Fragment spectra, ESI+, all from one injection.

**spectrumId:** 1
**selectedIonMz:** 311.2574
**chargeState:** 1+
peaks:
67.0568 → 0.526
69.0710 → 0.532 (C5H9+)
79.0554 → 0.725 (C6H7+)
81.0705 → 0.645 (C6H9+)
83.0854 → 0.516 (C6H11+)
91.0587 → 0.423
95.0843 → 0.723 (C7H11+)
121.1020 → 0.786 (C9H13+)
183.1383 → 1.000 (C11H19O2+)
279.2324 → 0.951 (C18H31O2+ (CH4O lost))
$$$$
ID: The ion is C19H35O3+. RT 494 s.
Possible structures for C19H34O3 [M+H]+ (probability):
  S-Methoprene, COC(C)(C)CCCC(C)CC=CC(C)=CC(=O)OC(C)C: 0.25
  none of these: 0.75

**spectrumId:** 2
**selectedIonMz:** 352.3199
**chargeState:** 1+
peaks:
67.0555 → 0.458 (C5H7+)
81.0710 → 0.692 (C6H9+)
95.0861 → 0.592 (C7H11+)
109.1021 → 0.377 (C8H13+)
121.1041 → 0.210
123.1155 → 0.227
135.1185 → 0.210 (C10H15+)
317.2848 → 0.236 (C22H37O+ (H2O + NH3 lost))
335.2931 → 1.000 (C22H39O2+ (NH3 lost))
352.3201 → 0.322 (C22H42NO2+ precursor)
$$$$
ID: The ion is C22H42NO2+. Likely class: Fatty Acyls. RT 494 s.

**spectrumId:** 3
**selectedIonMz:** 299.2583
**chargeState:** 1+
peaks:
41.0445 → 0.242
55.0563 → 0.093
67.0565 → 0.206
71.0475 → 0.064
81.0725 → 0.271
83.0858 → 0.458 (C6H11+)
95.0900 → 0.147
109.1021 → 0.420 (C8H13+)
161.1339 → 0.064 (C12H17+)
253.2552 → 1.000 (C17H33O+ (CH2O2 lost))
$$$$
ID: Ion C18H35O3+, likely [M+H]+ of C18H34O3; structure open. RT 518 s.

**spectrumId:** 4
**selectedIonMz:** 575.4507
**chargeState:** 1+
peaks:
95.0869 → 0.117 (C7H11+)
109.1005 → 0.098 (C8H13+)
121.1010 → 0.091 (C9H13+)
333.3565 → 0.046
359.3650 → 0.281
377.3772 → 0.344 (C26H49O+)
395.3879 → 1.000 (C26H51O2+)
413.3908 → 0.067
413.4033 → 0.064 (C26H53O3+)
434.9054 → 0.055
$$$$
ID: Ion C32H63O8+, likely [M+H]+ of C32H62O8; structure open. Likely class: Fatty Acyls. RT 528 s.
Possible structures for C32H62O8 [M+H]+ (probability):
  1-(O-Glucopyranosyl)-3-keto-25R-hexacosanol, CC(O)CCCCCCCCCCCCCCCCCCCCCC(=O)CCOC1OC(CO)C(O)C(O)C1O: 0.32
  none of these: 0.68

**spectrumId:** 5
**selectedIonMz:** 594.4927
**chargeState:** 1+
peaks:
83.0865 → 0.112 (C6H11+)
97.1012 → 0.173 (C7H13+)
111.1180 → 0.135 (C8H15+)
247.2405 → 0.184 (C18H31+)
265.2530 → 0.116 (C18H33O+)
282.2787 → 1.000 (C18H36NO+)
361.3831 → 0.240
379.3921 → 0.732
397.4015 → 0.251 (C26H53O2+)
415.4152 → 0.368 (C26H55O3+)
$$$$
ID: The ion is C32H68NO8+. RT 537 s.

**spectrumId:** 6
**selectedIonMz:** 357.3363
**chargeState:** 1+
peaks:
69.0710 → 0.826 (C5H9+)
71.0862 → 0.874 (C5H11+)
81.0711 → 0.766 (C6H9+)
83.0865 → 0.728 (C6H11+)
95.0872 → 0.646 (C7H11+)
97.1019 → 0.848 (C7H13+)
135.1161 → 0.832 (C10H15+)
149.1338 → 1.000 (C11H17+)
177.1639 → 0.645 (C13H21+)
303.3005 → 0.642
$$$$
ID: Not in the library, but it fragments like Methyl 12-hydroxyoctadecanoate (CCCCCCC(O)CCCCCCCCCCC(=O)OC) offset by +42.0470 = +C3H6. So [M+H]+ of C22H44O3. Suggests C3H6 more (longer chain). Treat the relationship as a lead only. RT 542 s.

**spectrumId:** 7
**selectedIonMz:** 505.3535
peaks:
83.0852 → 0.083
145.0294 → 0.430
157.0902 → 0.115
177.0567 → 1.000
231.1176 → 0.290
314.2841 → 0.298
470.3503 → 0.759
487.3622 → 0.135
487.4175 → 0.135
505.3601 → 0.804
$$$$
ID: Not annotated. RT 544 s.

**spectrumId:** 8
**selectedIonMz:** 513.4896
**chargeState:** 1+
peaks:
57.0740 → 0.088
71.0871 → 0.120 (C5H11+)
81.0708 → 0.081 (C6H9+)
83.0874 → 0.086
85.1024 → 0.102 (C6H13+)
95.0875 → 0.161
109.1028 → 0.140 (C8H13+)
123.1172 → 0.109 (C9H15+)
239.2384 → 0.744 (C16H31O+)
257.2472 → 1.000 (C16H33O2+)
$$$$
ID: The ion is C32H65O4+. RT 557 s.

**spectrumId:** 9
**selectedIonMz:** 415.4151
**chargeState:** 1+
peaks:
67.0567 → 0.288
69.0707 → 0.611 (C5H9+)
71.0884 → 0.246
81.0709 → 0.670 (C6H9+)
83.0861 → 0.733 (C6H11+)
95.0865 → 0.868 (C7H11+)
97.1008 → 0.852 (C7H13+)
109.1019 → 0.448 (C8H13+)
111.1162 → 0.650 (C8H15+)
379.3930 → 1.000 (C26H51O+ (2 H2O lost))
$$$$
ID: Ion C26H55O3+, likely [M+H]+ of C26H54O3; structure open. Likely class: Fatty Acyls. RT 558 s.

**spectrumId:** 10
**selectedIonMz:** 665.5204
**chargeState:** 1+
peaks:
86.0980 → 0.732 (C5H12N+)
199.1818 → 0.247 (C11H23N2O+)
245.1856 → 1.000 (C12H25N2O3+)
384.3262 → 0.771
393.3521 → 0.565 (C24H45N2O2+)
401.3514 → 0.364
421.3413 → 0.999
552.4432 → 0.671
647.6431 → 0.991
665.5170 → 0.865 (C37H69N4O6+ precursor)
$$$$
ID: Ion C37H69N4O6+, likely [M+H]+ of C37H68N4O6; structure open. RT 565 s.

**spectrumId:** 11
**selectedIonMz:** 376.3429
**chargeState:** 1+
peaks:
71.0862 → 0.261 (C5H11+)
81.0708 → 0.076 (C6H9+)
83.0869 → 0.064 (C6H11+)
85.1040 → 0.143
95.0843 → 0.123 (C7H11+)
97.1015 → 0.166 (C7H13+)
109.0986 → 0.155
111.1114 → 0.112
285.2709 → 0.072
341.3061 → 1.000 (C21H41O3+ (H2O + NH3 lost))
$$$$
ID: [M+NH4]+ of MG 18:0, C21H42O4. RT 568 s.

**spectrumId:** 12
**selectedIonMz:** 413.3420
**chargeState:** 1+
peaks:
69.0722 → 0.047
95.0862 → 0.049 (C7H11+)
107.0841 → 0.041
137.0608 → 0.059 (C8H9O2+)
163.1494 → 0.054 (C12H19+)
227.1465 → 0.051
261.2600 → 0.068 (C19H33+)
289.2554 → 0.050 (C20H33O+)
395.3348 → 0.076 (C28H43O+ (H2O lost))
413.3395 → 1.000 (C28H45O2+ precursor)
$$$$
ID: Ion formula probably C28H45O2+. RT 582 s.

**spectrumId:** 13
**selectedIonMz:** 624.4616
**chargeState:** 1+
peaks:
171.1165 → 0.260 (C13H15+)
183.1161 → 0.236 (C14H15+)
241.1943 → 0.304 (C18H25+)
257.1896 → 0.249 (C18H25O+)
259.2058 → 0.579 (C18H27O+)
331.2242 → 0.467
333.2438 → 1.000 (C21H33O3+)
589.4244 → 0.288 (C39H57O4+ (H2O + NH3 lost))
607.4244 → 0.227
624.4609 → 0.436 (C39H62NO5+ precursor)
$$$$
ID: The ion is C39H62NO5+. RT 583 s.

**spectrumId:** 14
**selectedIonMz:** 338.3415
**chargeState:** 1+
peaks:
69.0721 → 0.608
81.0714 → 0.385 (C6H9+)
83.0871 → 0.612 (C6H11+)
95.0865 → 0.433 (C7H11+)
97.1022 → 0.525 (C7H13+)
121.1017 → 0.297 (C9H13+)
135.1173 → 0.320 (C10H15+)
303.3057 → 0.447 (C22H39+ (H2O + NH3 lost))
321.3153 → 0.531 (C22H41O+ (NH3 lost))
338.3416 → 1.000 (C22H44NO+ precursor)
$$$$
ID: The ion is C22H44NO+. Likely class: Fatty Acyls. RT 589 s.

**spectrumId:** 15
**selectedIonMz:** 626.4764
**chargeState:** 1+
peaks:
105.0705 → 0.167 (C8H9+)
129.0706 → 0.168 (C10H9+)
171.1167 → 0.236 (C13H15+)
173.1349 → 0.168
241.1968 → 0.344 (C18H25+)
259.2061 → 0.928 (C18H27O+)
333.2418 → 1.000 (C21H33O3+)
335.2570 → 0.405 (C21H35O3+)
591.4370 → 0.898 (C39H59O4+ (H2O + NH3 lost))
609.4447 → 0.359
$$$$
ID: The ion is C39H64NO5+. Likely class: Glycerolipids. RT 595 s.

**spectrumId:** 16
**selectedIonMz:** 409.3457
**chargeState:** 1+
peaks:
69.0724 → 0.130
83.0873 → 0.141 (C6H11+)
95.0866 → 0.181 (C7H11+)
109.1026 → 0.177 (C8H13+)
121.0660 → 1.000 (C8H9O+)
135.1177 → 0.150 (C10H15+)
147.0815 → 0.181 (C10H11O+)
173.0953 → 0.119 (C12H13O+)
275.2766 → 0.109 (C20H35+)
409.3473 → 0.382 (C29H45O+ precursor)
$$$$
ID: Ion C29H45O+, likely [M+H]+ of C29H44O; structure open. Likely class: Steroids and steroid derivatives. RT 601 s.
Possible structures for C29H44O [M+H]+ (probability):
  C=C(C)C(CC)CCC(C)C1CCC2C3CCC4=CC(=O)C=CC4(C)C3CCC12C (in silico): 0.14
  none of these: 0.86

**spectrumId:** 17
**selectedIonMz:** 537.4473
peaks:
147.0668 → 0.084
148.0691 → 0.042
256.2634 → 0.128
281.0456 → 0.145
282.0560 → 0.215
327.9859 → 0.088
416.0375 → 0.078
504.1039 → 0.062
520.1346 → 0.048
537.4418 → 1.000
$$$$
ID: Unknown. RT 601 s.

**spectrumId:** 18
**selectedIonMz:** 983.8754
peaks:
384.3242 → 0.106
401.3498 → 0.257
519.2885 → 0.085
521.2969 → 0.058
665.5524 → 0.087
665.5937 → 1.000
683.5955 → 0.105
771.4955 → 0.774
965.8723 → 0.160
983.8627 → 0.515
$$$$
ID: No annotation. RT 602 s.

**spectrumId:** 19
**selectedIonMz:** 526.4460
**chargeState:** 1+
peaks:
80.0522 → 0.184
95.0862 → 0.151 (C7H11+)
163.1487 → 0.198 (C12H19+)
255.1983 → 0.385
283.2295 → 0.232 (C17H31O3+)
311.2578 → 1.000 (C19H35O3+)
491.4026 → 0.305
491.4202 → 0.570
491.4436 → 0.115
508.4632 → 0.661
$$$$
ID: The ion is C31H60NO5+. Likely class: Glycerolipids. RT 611 s.

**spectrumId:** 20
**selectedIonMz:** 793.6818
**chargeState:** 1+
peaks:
121.0651 → 0.191 (C8H9O+)
135.0804 → 0.029
147.0807 → 0.024
179.1799 → 0.044 (C13H23+)
217.1592 → 0.027
263.2734 → 0.026
275.2718 → 0.029
313.2569 → 0.027
397.3451 → 1.000 (C28H45O+)
793.6848 → 0.085 (C56H89O2+ precursor)
$$$$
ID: The ion is C56H89O2+. RT 612 s.

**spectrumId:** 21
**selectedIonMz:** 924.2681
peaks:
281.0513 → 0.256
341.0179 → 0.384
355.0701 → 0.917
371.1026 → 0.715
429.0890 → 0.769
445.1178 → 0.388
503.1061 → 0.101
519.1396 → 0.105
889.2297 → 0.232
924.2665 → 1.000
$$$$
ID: Not annotated. RT 621 s.

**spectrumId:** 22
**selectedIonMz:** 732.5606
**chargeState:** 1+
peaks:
262.2523 → 0.082 (C18H32N+)
280.2648 → 0.075 (C18H34NO+)
385.3316 → 0.081 (C23H45O4+)
387.3457 → 0.083 (C23H47O4+)
534.4814 → 0.118
552.4976 → 0.589 (C34H66NO4+)
570.5083 → 1.000 (C34H68NO5+)
669.6151 → 0.527
687.6316 → 0.199
732.5501 → 0.090
$$$$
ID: Ion C40H78NO10+, likely [M+H]+ of C40H77NO10; structure open. Likely class: Sphingolipids. RT 626 s.

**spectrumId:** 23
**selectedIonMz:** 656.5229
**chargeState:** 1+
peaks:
285.2213 → 0.089 (C20H29O+)
335.2572 → 0.448 (C21H35O3+)
337.2738 → 1.000 (C21H37O3+)
361.2783 → 0.105 (C23H37O3+)
620.5722 → 0.176
621.4650 → 0.077
621.4941 → 0.160 (C41H65O4+ (H2O + NH3 lost))
638.5897 → 0.195
639.4929 → 0.117
639.5141 → 0.117
$$$$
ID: DG 38:7, C41H66O5, [M+NH4]+; diacylglycerol by its class-specific fragments. RT 632 s.

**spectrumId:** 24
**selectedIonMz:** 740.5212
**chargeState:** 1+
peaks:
364.3621 → 0.109 (C24H46NO+)
381.3884 → 0.314
599.5031 → 1.000 (C39H67O4+)
645.6266 → 0.861
647.6675 → 0.105
649.6523 → 0.084
663.6444 → 0.253
667.6646 → 0.145
681.6537 → 0.600
740.5146 → 0.158
$$$$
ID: [M+H]+ of PE 36:4, C41H74NO8P (rule-based lipid annotation). RT 632 s.

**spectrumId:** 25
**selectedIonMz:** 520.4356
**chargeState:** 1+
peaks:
46.0697 → 0.083
57.0730 → 0.097
71.0913 → 0.099
135.0469 → 0.027
149.0604 → 0.072 (C9H9O2+)
177.0561 → 1.000 (C10H9O3+)
195.0659 → 0.082 (C10H11O4+)
233.1186 → 0.197 (C14H17O3+)
520.4421 → 0.201 (C32H58NO4+ precursor)
$$$$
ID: Ion C32H58NO4+, likely [M+NH4]+ of C32H54O4; structure open. RT 642 s.

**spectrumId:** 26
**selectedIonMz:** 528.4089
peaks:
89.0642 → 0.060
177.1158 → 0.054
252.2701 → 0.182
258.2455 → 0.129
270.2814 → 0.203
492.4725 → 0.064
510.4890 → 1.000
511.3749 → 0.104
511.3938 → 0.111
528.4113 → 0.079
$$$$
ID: No annotation. RT 642 s.

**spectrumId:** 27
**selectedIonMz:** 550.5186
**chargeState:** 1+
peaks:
81.0686 → 0.096 (C6H9+)
147.1140 → 0.097
173.1295 → 0.106
262.2361 → 0.217 (C14H32NO3+)
264.2672 → 0.608 (C18H34N+)
276.2702 → 1.000 (C19H34N+)
278.2855 → 0.491 (C19H36N+)
352.3145 → 0.101
532.5096 → 0.925 (C35H66NO2+ (H2O lost))
550.5156 → 0.687 (C35H68NO3+ precursor)
$$$$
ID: The ion is C35H68NO3+. RT 670 s.

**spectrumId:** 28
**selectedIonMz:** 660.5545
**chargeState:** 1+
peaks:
157.1028 → 0.102 (C12H13+)
269.2238 → 0.132
287.2382 → 0.204 (C20H31O+)
339.2897 → 1.000 (C21H39O3+)
359.3215 → 0.102
361.2752 → 0.371 (C23H37O3+)
575.4453 → 0.194
625.5159 → 0.488 (C41H69O4+ (H2O + NH3 lost))
625.5374 → 0.101
643.5054 → 0.426
$$$$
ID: diacylglycerol; DG 18:1_20:4; C41H70O5; [M+NH4]+. RT 672 s.

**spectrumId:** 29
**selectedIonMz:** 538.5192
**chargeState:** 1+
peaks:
208.2039 → 0.039
236.2370 → 0.052
252.2688 → 0.089 (C17H34N+)
264.2700 → 1.000 (C18H34N+)
282.0531 → 0.044
282.2839 → 0.141
283.0568 → 0.063
296.2591 → 0.112
502.5007 → 0.075 (C34H64NO+ (2 H2O lost))
520.5074 → 0.515 (C34H66NO2+ (H2O lost))
$$$$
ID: C34H67NO3, seen as [M+H]+: Cer 18:1;O2/16:0. (ceramide). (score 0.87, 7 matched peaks). RT 679 s.

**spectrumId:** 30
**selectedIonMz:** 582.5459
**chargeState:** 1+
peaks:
264.2695 → 0.052 (C18H34N+)
278.2858 → 0.075 (C19H36N+)
306.3148 → 0.034
324.3295 → 0.036
506.5331 → 0.044 (C34H68NO+ (C2H4O3 lost))
518.5215 → 0.098
536.5368 → 0.053 (C35H70NO2+ (CH2O2 lost))
546.5219 → 0.122 (C36H68NO2+ (2 H2O lost))
564.5344 → 1.000 (C36H70NO3+ (H2O lost))
582.5428 → 0.342 (C36H72NO4+ precursor)
$$$$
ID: The ion is C36H72NO4+. RT 679 s.

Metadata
Source given for the study: unidentified soil organisms
Acquired on: TripleTOF 5600
Sample metadata: material: soil; method: positive mode, TripleTOF 5600
Project: Nitrogen deposition soil samples
Repository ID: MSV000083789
